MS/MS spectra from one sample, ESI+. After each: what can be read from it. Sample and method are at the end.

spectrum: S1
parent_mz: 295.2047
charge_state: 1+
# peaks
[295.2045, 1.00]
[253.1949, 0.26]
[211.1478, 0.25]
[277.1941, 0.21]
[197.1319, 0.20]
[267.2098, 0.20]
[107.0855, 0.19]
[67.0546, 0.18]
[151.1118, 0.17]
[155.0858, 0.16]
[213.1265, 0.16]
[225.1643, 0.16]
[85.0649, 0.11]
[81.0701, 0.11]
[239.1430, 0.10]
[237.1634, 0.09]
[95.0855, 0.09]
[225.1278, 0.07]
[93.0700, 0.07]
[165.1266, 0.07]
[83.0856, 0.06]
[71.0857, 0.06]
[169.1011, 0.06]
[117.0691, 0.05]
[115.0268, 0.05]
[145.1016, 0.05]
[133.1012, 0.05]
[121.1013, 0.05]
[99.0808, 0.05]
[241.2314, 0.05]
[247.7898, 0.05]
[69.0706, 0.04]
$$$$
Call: Best ion formula, uncertain: C21H27O+. It comes off at 4.1 min.
Fragment ions: m/z 295.2045 C21H27O+ (precursor); m/z 277.1941 C21H25+ (loss of H2O); m/z 267.2098 C20H27+ (loss of CO); m/z 253.1949 C19H25+ (loss of C2H2O); m/z 239.1430 C17H19O+ (loss of C4H8); m/z 237.1634 C18H21+ (loss of C3H6O); m/z 225.1643 C17H21+ (loss of C4H6O); m/z 225.1278 C16H17O+ (loss of C5H10); m/z 213.1265 C15H17O+ (loss of C6H10); m/z 211.1478 C16H19+ (loss of C5H8O); m/z 197.1319 C15H17+ (loss of C6H10O); m/z 169.1011 C13H13+; m/z 165.1266 C11H17O+; m/z 155.0858 C12H11+; m/z 151.1118 C10H15O+; m/z 145.1016 C11H13+; m/z 133.1012 C10H13+; m/z 121.1013 C9H13+; m/z 117.0691 C9H9+; m/z 107.0855 C8H11+; m/z 99.0808 C6H11O+; m/z 95.0855 C7H11+; m/z 93.0700 C7H9+; m/z 85.0649 C5H9O+; m/z 83.0856 C6H11+; m/z 81.0701 C6H9+; m/z 71.0857 C5H11+; m/z 69.0706 C5H9+; m/z 67.0546 C5H7+

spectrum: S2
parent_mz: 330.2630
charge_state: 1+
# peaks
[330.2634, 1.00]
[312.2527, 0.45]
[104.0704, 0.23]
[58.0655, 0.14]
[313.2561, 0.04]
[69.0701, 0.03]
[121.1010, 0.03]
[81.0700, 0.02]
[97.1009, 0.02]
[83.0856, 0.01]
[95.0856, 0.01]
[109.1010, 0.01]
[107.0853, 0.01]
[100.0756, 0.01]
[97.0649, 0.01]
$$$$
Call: Level 3: related to the [M+H]+ ion of 3-hydroxytetradecanoyl leucine, CCCCCCCCCCCC(O)CC(=O)NC(CC(C)C)C(=O)O, with -C2H4 (-28.0313 Da). (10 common, 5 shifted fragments) Formula C18H35NO4, [M+H]+. The formula is firmer than the structure. It comes off at 4.2 min.
Fragment ions: m/z 330.2634 C18H36NO4+ (precursor); m/z 312.2527 C18H34NO3+ (loss of H2O); m/z 121.1010 C9H13+; m/z 109.1010 C8H13+; m/z 107.0853 C8H11+; m/z 104.0704 C4H10NO2+; m/z 100.0756 C5H10NO+; m/z 97.1009 C7H13+; m/z 97.0649 C6H9O+; m/z 95.0856 C7H11+; m/z 83.0856 C6H11+; m/z 81.0700 C6H9+; m/z 69.0701 C5H9+; m/z 58.0655 C3H8N+

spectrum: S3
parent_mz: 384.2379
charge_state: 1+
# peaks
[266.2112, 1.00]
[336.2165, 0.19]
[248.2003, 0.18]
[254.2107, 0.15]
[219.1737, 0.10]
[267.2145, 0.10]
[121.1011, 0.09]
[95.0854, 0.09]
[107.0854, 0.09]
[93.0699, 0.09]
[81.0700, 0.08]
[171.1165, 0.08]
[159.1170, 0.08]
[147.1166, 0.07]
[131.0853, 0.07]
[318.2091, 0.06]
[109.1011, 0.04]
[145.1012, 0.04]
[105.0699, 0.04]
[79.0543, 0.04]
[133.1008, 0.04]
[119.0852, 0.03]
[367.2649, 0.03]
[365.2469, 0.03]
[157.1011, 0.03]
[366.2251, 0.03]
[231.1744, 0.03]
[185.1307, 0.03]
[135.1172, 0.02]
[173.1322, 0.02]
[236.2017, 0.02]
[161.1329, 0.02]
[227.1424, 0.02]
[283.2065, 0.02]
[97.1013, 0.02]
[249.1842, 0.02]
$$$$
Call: Best ion formula, uncertain: C20H34NO6+. It comes off at 4.2 min.
Fragment ions: m/z 336.2165 C19H30NO4+ (loss of CH4O2); m/z 266.2112 C16H28NO2+; m/z 254.2107 C15H28NO2+; m/z 248.2003 C16H26NO+; m/z 219.1737 C15H23O+; m/z 171.1165 C13H15+; m/z 159.1170 C12H15+; m/z 147.1166 C11H15+; m/z 145.1012 C11H13+; m/z 131.0853 C10H11+; m/z 121.1011 C9H13+; m/z 109.1011 C8H13+; m/z 107.0854 C8H11+; m/z 105.0699 C8H9+; m/z 95.0854 C7H11+; m/z 93.0699 C7H9+; m/z 81.0700 C6H9+

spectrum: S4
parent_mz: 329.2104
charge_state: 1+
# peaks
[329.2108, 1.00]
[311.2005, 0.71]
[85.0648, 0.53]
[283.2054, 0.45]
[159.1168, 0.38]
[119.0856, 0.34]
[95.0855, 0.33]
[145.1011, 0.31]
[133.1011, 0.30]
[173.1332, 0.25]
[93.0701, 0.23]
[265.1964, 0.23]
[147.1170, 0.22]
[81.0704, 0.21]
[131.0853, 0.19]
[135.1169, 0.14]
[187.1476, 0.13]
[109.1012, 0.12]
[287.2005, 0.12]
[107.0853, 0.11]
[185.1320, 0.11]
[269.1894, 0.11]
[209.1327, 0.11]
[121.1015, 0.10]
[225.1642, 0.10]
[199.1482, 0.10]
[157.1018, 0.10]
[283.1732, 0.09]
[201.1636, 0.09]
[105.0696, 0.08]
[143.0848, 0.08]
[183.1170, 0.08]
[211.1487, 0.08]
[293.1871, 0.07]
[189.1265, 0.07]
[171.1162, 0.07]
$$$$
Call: Level 3: related to the [M+H-H2O]+ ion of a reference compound, CC1(C(=O)O)CCCC2(C)C1CCC13CC(CCC21)C1(CO)OC31, with +C (+12.0000 Da). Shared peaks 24, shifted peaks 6. That gives C21H29O3+. The link is tentative. It comes off at 4.3 min.
Fragment ions: m/z 329.2108 C21H29O3+ (precursor); m/z 311.2005 C21H27O2+ (loss of H2O); m/z 287.2005 C19H27O2+ (loss of C2H2O); m/z 283.2054 C20H27O+ (loss of CH2O2); m/z 225.1642 C17H21+; m/z 211.1487 C16H19+; m/z 209.1327 C16H17+; m/z 199.1482 C15H19+; m/z 189.1265 C13H17O+; m/z 185.1320 C14H17+; m/z 183.1170 C14H15+; m/z 173.1332 C13H17+; m/z 171.1162 C13H15+; m/z 159.1168 C12H15+; m/z 157.1018 C12H13+; m/z 147.1170 C11H15+; m/z 145.1011 C11H13+; m/z 143.0848 C11H11+; m/z 135.1169 C10H15+; m/z 133.1011 C10H13+; m/z 131.0853 C10H11+; m/z 121.1015 C9H13+; m/z 119.0856 C9H11+; m/z 109.1012 C8H13+; m/z 107.0853 C8H11+; m/z 105.0696 C8H9+; m/z 95.0855 C7H11+; m/z 93.0701 C7H9+; m/z 81.0704 C6H9+

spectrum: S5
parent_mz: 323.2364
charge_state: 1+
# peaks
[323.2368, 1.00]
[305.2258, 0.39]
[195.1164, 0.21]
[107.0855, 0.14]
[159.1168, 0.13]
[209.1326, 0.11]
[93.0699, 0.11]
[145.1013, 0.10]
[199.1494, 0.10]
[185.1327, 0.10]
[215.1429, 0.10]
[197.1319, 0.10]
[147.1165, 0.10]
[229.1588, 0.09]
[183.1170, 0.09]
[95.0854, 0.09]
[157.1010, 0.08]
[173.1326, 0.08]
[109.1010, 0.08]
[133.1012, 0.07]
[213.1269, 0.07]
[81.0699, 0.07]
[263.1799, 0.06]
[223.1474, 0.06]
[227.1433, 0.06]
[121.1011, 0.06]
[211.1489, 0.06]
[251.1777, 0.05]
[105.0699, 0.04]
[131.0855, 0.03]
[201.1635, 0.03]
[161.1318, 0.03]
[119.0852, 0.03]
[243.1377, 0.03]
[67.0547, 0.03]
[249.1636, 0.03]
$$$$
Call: Ion formula C23H31O+; adduct and structure open. It comes off at 4.4 min.
Fragment ions: m/z 323.2368 C23H31O+ (precursor); m/z 305.2258 C23H29+ (loss of H2O); m/z 263.1799 C20H23+ (loss of C3H8O); m/z 249.1636 C19H21+ (loss of C4H10O); m/z 229.1588 C16H21O+ (loss of C7H10); m/z 227.1433 C16H19O+ (loss of C7H12); m/z 223.1474 C17H19+; m/z 215.1429 C15H19O+; m/z 213.1269 C15H17O+; m/z 211.1489 C16H19+; m/z 209.1326 C16H17+; m/z 201.1635 C15H21+; m/z 197.1319 C15H17+; m/z 195.1164 C15H15+; m/z 185.1327 C14H17+; m/z 183.1170 C14H15+; m/z 173.1326 C13H17+; m/z 161.1318 C12H17+; m/z 159.1168 C12H15+; m/z 157.1010 C12H13+; m/z 147.1165 C11H15+; m/z 145.1013 C11H13+; m/z 133.1012 C10H13+; m/z 131.0855 C10H11+; m/z 121.1011 C9H13+; m/z 119.0852 C9H11+; m/z 109.1010 C8H13+; m/z 107.0855 C8H11+; m/z 105.0699 C8H9+; m/z 95.0854 C7H11+; m/z 93.0699 C7H9+; m/z 81.0699 C6H9+; m/z 67.0547 C5H7+

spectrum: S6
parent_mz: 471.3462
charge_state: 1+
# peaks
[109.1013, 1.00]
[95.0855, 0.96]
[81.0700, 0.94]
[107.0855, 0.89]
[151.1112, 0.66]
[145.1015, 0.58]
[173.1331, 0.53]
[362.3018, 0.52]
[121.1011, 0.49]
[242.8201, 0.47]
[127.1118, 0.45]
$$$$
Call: Likely formula C30H46O4 ([M+H]+, ion C30H47O4+). It comes off at 4.4 min.
Fragment ions: m/z 173.1331 C13H17+; m/z 151.1112 C10H15O+; m/z 145.1015 C11H13+; m/z 127.1118 C8H15O+; m/z 121.1011 C9H13+; m/z 109.1013 C8H13+; m/z 107.0855 C8H11+; m/z 95.0855 C7H11+; m/z 81.0700 C6H9+
Structure candidates for C30H46O4 [M+H]+, most likely first: 3beta-3,24-Dihydroxy-9(11),12-oleanadien-30-oic acid, CC1(C(=O)O)CCC2(C)CCC3(C)C(=CC=C4C5(C)CCC(O)C(C)(CO)C5CCC43C)C2C1 6%; C=C(CO)C1CCC2C3(C)CCC(C(C)CCC=C(C)C=O)C3(C)CCC23CC13CCC(=O)O 6%; 11-Keto-beta-boswellic acid, CC1CCC2(C)CCC3(C)C(=CC(=O)C4C5(C)CCC(O)C(C)(C(=O)O)C5CCC43C)C2C1C 5%; CC1(C)OC1C1CC(C2CCC3(C)C4=CCC5C(C)(C)C(=O)CCC5(C)C4CCC23C)C(O)O1 4%; something else 79%

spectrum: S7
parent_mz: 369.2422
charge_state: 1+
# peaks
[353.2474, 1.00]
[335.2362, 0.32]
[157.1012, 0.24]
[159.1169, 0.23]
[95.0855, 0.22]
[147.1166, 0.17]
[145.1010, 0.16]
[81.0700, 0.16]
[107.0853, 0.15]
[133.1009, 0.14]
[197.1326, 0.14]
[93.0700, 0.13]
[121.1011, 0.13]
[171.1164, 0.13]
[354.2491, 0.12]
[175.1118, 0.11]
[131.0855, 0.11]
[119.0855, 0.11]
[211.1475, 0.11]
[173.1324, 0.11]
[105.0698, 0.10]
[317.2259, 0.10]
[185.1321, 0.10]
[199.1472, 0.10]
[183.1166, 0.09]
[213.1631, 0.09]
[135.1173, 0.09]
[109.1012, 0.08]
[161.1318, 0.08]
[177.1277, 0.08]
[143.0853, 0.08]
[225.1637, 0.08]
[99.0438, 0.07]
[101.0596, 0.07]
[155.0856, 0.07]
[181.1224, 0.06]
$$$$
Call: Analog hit: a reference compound | CC(C=CC(=O)O)C1CCC2C3C(=O)CC4CC(O)CCC4(C)C3CCC12C | [M+H-H2O]+ | delta -2.0157 | -H2. 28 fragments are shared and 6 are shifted. Ion formula C24H33O3+. The formula is firmer than the structure. It comes off at 4.5 min.
Fragment ions: m/z 225.1637 C17H21+; m/z 213.1631 C16H21+; m/z 211.1475 C16H19+; m/z 199.1472 C15H19+; m/z 197.1326 C15H17+; m/z 185.1321 C14H17+; m/z 183.1166 C14H15+; m/z 175.1118 C12H15O+; m/z 173.1324 C13H17+; m/z 171.1164 C13H15+; m/z 161.1318 C12H17+; m/z 159.1169 C12H15+; m/z 157.1012 C12H13+; m/z 155.0856 C12H11+; m/z 147.1166 C11H15+; m/z 145.1010 C11H13+; m/z 143.0853 C11H11+; m/z 135.1173 C10H15+; m/z 133.1009 C10H13+; m/z 131.0855 C10H11+; m/z 119.0855 C9H11+; m/z 109.1012 C8H13+; m/z 107.0853 C8H11+; m/z 105.0698 C8H9+

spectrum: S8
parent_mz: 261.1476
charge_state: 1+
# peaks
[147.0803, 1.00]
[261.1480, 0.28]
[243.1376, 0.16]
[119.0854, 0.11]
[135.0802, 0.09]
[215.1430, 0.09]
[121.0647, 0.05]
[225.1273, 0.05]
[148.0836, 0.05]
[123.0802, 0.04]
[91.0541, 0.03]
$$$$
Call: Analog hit: 5-Methylmellein | Cc1ccc(O)c2c1CC(C)OC2=O | [M+H]+ | delta +68.0626 | +C5H8. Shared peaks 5, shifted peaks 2. Ion C16H21O3+, neutral C16H20O3. The scaffold is a hypothesis. It comes off at 4.5 min.
Fragment ions: m/z 261.1480 C16H21O3+ (precursor); m/z 243.1376 C16H19O2+ (loss of H2O); m/z 215.1430 C15H19O+ (loss of CH2O2); m/z 147.0803 C10H11O+; m/z 123.0802 C8H11O+; m/z 119.0854 C9H11+; m/z 91.0541 C7H7+

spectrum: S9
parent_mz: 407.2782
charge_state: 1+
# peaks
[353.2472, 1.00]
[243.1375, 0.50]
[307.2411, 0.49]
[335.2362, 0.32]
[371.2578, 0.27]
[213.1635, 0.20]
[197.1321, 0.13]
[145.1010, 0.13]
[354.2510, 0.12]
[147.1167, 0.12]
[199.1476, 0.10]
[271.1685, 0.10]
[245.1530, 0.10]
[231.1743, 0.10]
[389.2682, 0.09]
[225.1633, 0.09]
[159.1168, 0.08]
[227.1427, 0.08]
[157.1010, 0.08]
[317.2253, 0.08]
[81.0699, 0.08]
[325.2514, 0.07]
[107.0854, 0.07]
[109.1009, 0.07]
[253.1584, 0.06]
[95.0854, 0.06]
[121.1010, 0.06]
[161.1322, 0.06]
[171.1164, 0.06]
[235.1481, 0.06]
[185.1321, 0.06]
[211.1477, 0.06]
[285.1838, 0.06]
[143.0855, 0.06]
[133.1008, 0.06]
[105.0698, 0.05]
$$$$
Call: 3-alpha-7-beta-12-keto, C24H38O5, [M+H]+, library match (level 2). SMILES C1CC(O)CC2CC(O)C3C(CC(=O)C4(C)C(C(C)CCC(=O)O)CCC34)C12C A positional isomer or stereoisomer could give the same spectrum. It comes off at 4.6 min.
Fragment ions: m/z 389.2682 C24H37O4+ (loss of H2O); m/z 371.2578 C24H35O3+ (loss of 2 H2O); m/z 353.2472 C24H33O2+ (loss of 3 H2O); m/z 335.2362 C24H31O+ (loss of H8O4); m/z 325.2514 C23H33O+ (loss of CH6O4); m/z 317.2253 C24H29+ (loss of H10O5); m/z 307.2411 C23H31+; m/z 245.1530 C16H21O2+; m/z 231.1743 C16H23O+; m/z 213.1635 C16H21+; m/z 211.1477 C16H19+; m/z 199.1476 C15H19+; m/z 197.1321 C15H17+; m/z 185.1321 C14H17+; m/z 171.1164 C13H15+; m/z 161.1322 C12H17+; m/z 159.1168 C12H15+; m/z 157.1010 C12H13+; m/z 147.1167 C11H15+; m/z 145.1010 C11H13+; m/z 143.0855 C11H11+; m/z 133.1008 C10H13+; m/z 121.1010 C9H13+; m/z 109.1009 C8H13+; m/z 107.0854 C8H11+; m/z 105.0698 C8H9+; m/z 95.0854 C7H11+; m/z 81.0699 C6H9+

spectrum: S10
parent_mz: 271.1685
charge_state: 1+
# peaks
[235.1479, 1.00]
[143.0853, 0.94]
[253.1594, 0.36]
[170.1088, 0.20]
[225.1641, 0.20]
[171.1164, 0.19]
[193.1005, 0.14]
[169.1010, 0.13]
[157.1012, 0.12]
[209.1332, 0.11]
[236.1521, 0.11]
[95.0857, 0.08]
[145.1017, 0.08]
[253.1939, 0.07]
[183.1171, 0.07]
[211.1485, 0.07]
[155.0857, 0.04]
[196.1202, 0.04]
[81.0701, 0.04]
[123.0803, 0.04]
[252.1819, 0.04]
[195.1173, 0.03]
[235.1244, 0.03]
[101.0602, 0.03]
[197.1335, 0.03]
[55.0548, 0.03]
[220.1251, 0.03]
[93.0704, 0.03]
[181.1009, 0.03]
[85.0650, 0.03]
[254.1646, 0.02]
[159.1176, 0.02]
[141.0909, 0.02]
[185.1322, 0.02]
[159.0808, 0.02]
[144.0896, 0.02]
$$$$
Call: Ion formula C18H23O2+; adduct and structure open. It comes off at 4.6 min.
Fragment ions: m/z 253.1594 C18H21O+ (loss of H2O); m/z 235.1479 C18H19+ (loss of 2 H2O); m/z 225.1641 C17H21+ (loss of CH2O2); m/z 211.1485 C16H19+ (loss of C2H4O2); m/z 209.1332 C16H17+ (loss of C2H6O2); m/z 193.1005 C15H13+ (loss of C3H10O2); m/z 183.1171 C14H15+ (loss of C4H8O2); m/z 171.1164 C13H15+; m/z 170.1088 C13H14+•; m/z 169.1010 C13H13+; m/z 157.1012 C12H13+; m/z 145.1017 C11H13+; m/z 143.0853 C11H11+; m/z 95.0857 C7H11+

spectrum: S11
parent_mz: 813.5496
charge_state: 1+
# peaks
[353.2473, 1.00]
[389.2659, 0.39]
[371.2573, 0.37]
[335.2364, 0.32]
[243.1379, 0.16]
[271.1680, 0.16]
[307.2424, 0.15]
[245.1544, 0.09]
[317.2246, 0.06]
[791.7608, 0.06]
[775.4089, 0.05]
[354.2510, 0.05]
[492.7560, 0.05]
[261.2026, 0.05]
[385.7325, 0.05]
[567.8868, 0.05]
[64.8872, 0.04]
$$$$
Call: Ion formula C48H77O10+; adduct and structure open. It comes off at 4.6 min.
Fragment ions: m/z 371.2573 C24H35O3+; m/z 353.2473 C24H33O2+; m/z 335.2364 C24H31O+; m/z 307.2424 C23H31+; m/z 245.1544 C16H21O2+; m/z 243.1379 C16H19O2+

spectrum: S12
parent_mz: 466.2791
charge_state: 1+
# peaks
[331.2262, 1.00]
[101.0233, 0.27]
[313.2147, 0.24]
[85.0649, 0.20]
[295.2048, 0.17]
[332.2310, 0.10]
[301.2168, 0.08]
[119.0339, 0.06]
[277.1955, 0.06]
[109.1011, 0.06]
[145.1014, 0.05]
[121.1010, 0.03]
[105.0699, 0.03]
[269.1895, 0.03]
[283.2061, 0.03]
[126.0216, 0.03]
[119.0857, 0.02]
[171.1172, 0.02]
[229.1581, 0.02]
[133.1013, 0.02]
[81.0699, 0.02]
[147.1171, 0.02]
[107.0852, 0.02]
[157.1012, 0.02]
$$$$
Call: Likely formula C25H36O7 ([M+NH4]+, ion C25H40NO7+). It comes off at 4.7 min.
Fragment ions: m/z 331.2262 C21H31O3+; m/z 301.2168 C20H29O2+; m/z 145.1014 C11H13+; m/z 119.0339 C4H7O4+; m/z 109.1011 C8H13+; m/z 101.0233 C4H5O3+; m/z 85.0649 C5H9O+

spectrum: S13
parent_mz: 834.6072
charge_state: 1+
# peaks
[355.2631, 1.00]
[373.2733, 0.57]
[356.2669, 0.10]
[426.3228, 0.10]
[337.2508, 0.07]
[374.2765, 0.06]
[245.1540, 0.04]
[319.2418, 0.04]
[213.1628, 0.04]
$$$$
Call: Ion formula C48H84NO10+; adduct and structure open. It comes off at 5.0 min.
Fragment ions: m/z 426.3228 C24H44NO5+; m/z 373.2733 C24H37O3+; m/z 355.2631 C24H35O2+

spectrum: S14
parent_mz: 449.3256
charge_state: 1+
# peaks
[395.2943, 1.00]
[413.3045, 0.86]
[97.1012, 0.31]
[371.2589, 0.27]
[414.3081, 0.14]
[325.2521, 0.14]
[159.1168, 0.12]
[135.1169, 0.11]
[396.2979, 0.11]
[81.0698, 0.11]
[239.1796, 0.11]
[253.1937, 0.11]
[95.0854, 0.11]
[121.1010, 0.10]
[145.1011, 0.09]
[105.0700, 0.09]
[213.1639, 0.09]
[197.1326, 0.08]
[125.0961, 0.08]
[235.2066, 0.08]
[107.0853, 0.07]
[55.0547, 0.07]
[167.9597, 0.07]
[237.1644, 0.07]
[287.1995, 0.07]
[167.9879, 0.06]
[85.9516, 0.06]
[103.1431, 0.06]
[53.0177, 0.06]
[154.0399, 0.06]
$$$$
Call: Ion formula C27H45O5+; adduct and structure open. Likely class: Steroids and steroid derivatives. It comes off at 5.5 min.
Fragment ions: m/z 413.3045 C27H41O3+ (loss of 2 H2O); m/z 395.2943 C27H39O2+ (loss of 3 H2O); m/z 371.2589 C24H35O3+ (loss of C3H10O2); m/z 287.1995 C19H27O2+; m/z 239.1796 C18H23+; m/z 237.1644 C18H21+; m/z 213.1639 C16H21+; m/z 197.1326 C15H17+; m/z 159.1168 C12H15+; m/z 145.1011 C11H13+; m/z 135.1169 C10H15+; m/z 125.0961 C8H13O+; m/z 121.1010 C9H13+; m/z 107.0853 C8H11+; m/z 105.0700 C8H9+; m/z 97.1012 C7H13+; m/z 95.0854 C7H11+; m/z 81.0698 C6H9+; m/z 55.0547 C4H7+

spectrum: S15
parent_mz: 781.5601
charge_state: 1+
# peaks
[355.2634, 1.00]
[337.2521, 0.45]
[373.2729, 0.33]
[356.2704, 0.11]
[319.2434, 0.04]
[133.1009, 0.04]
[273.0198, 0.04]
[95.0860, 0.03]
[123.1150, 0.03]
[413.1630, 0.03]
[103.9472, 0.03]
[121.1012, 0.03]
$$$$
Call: Ion formula C48H77O8+; adduct and structure open. It comes off at 5.8 min.
Fragment ions: m/z 373.2729 C24H37O3+; m/z 356.2704 C24H36O2+•; m/z 355.2634 C24H35O2+; m/z 337.2521 C24H33O+

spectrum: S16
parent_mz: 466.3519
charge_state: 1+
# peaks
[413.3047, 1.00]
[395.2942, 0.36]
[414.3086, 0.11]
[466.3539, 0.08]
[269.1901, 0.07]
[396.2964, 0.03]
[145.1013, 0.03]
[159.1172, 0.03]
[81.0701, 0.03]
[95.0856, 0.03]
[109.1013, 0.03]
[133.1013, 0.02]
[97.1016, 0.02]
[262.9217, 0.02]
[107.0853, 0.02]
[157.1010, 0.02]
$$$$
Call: Level 3: related to the [M+NH4]+ ion of trihydroxycholestanoic acid, CC(CCCC(C)C1CCC2C3C(O)CC4CC(O)CCC4(C)C3CC(O)C12C)C(=O)O, with -H2 (-2.0157 Da). (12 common, 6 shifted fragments) Formula C27H44O5, [M+NH4]+. The scaffold is a hypothesis. It comes off at 5.9 min.
Fragment ions: m/z 466.3539 C27H48NO5+ (precursor); m/z 413.3047 C27H41O3+ (loss of 2 H2O + NH3); m/z 395.2942 C27H39O2+ (loss of H9NO3); m/z 159.1172 C12H15+; m/z 157.1010 C12H13+; m/z 145.1013 C11H13+; m/z 133.1013 C10H13+; m/z 109.1013 C8H13+; m/z 107.0853 C8H11+; m/z 97.1016 C7H13+; m/z 95.0856 C7H11+; m/z 81.0701 C6H9+

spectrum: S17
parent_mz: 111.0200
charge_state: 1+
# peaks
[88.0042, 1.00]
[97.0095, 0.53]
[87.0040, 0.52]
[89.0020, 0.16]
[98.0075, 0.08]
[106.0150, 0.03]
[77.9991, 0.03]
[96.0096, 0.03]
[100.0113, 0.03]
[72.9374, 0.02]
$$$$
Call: Unassigned. It comes off at 6.1 min.

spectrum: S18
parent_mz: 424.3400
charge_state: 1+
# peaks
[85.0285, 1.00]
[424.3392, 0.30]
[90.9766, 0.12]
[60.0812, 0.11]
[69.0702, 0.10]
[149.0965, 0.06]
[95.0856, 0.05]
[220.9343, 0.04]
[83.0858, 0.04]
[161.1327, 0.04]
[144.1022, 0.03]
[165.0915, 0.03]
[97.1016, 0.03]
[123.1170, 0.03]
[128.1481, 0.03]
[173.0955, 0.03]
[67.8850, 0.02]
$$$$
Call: Ion formula C25H46NO4+; adduct and structure open. It comes off at 6.4 min.
Fragment ions: m/z 424.3392 C25H46NO4+ (precursor); m/z 149.0965 C10H13O+; m/z 95.0856 C7H11+; m/z 85.0285 C4H5O2+; m/z 83.0858 C6H11+; m/z 69.0702 C5H9+; m/z 60.0812 C3H10N+

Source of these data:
Species: Rattus norvegicus
MS platform: Q Exactive
Preparation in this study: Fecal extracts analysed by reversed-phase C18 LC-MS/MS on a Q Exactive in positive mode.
Sample: treatment: prebiotic diet; material: feces; setting: normal light-dark cycle
Study: ONR Primary - Rat - fecal
Accession: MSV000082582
